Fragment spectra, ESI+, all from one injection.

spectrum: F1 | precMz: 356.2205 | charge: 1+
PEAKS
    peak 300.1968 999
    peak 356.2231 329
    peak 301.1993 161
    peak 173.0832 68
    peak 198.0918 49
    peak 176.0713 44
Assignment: Ion formula probably C22H30NO3+. It comes off at 13.1 min.
Assigned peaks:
  356.2231 C22H30NO3+ precursor
  300.1968 C19H26NO2+
  198.0918 C13H12NO+
  176.0713 C10H10NO2+

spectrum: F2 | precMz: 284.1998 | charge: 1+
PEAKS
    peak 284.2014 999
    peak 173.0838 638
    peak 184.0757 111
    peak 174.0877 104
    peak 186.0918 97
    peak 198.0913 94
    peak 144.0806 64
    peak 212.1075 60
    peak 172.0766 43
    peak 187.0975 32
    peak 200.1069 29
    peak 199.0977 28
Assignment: C19H26NO+; most likely C19H25NO as [M+H]+. No structure assigned. It comes off at 13.2 min.
Possible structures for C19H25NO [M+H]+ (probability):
  3-methyl-2-[(E)-non-2-enyl]-1H-quinolin-4-one, CCCCCCC=CCc1[nH]c2ccccc2c(=O)c1C (55%)
  2-methyl-3-[(Z)-non-2-enyl]-1H-quinolin-4-one, CCCCCCC=CCc1c(C)[nH]c2ccccc2c1=O (6%)
  not listed (39%)
Assigned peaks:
  284.2014 C19H26NO+ precursor
  212.1075 C14H14NO+
  200.1069 C13H14NO+
  198.0913 C13H12NO+
  186.0918 C12H12NO+
  184.0757 C12H10NO+
  173.0838 C11H11NO+•
  172.0766 C11H10NO+
  144.0806 C10H10N+

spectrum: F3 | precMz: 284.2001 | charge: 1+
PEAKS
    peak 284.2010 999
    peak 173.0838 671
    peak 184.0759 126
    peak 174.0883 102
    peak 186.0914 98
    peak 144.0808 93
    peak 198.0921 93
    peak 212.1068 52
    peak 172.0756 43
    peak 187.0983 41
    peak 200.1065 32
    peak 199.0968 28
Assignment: C19H26NO+; most likely C19H25NO as [M+H]+. No structure assigned. It comes off at 13.2 min.
Possible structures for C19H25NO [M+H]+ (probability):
  3-methyl-2-[(E)-non-2-enyl]-1H-quinolin-4-one, CCCCCCC=CCc1[nH]c2ccccc2c(=O)c1C (55%)
  2-methyl-3-[(Z)-non-2-enyl]-1H-quinolin-4-one, CCCCCCC=CCc1c(C)[nH]c2ccccc2c1=O (6%)
  not listed (39%)
Assigned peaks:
  284.2010 C19H26NO+ precursor
  212.1068 C14H14NO+
  200.1065 C13H14NO+
  198.0921 C13H12NO+
  186.0914 C12H12NO+
  184.0759 C12H10NO+
  173.0838 C11H11NO+•
  172.0756 C11H10NO+
  144.0808 C10H10N+

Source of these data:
Sample origin: Burkholderia thailandensis
Instrument: impact II
Preparation in this study: Ethyl acetate extraction of cultures (solid phase extraction C18 for Burkholderia); reverse phase C18 LC-MS on a Bruker impact II, positive electrospray; sulfadimethoxine internal standard.
Extract: ethyl acetate (100%)
Material: bacterial culture extract
Tags: microbeMAAST, Burkholderia, Virbrio
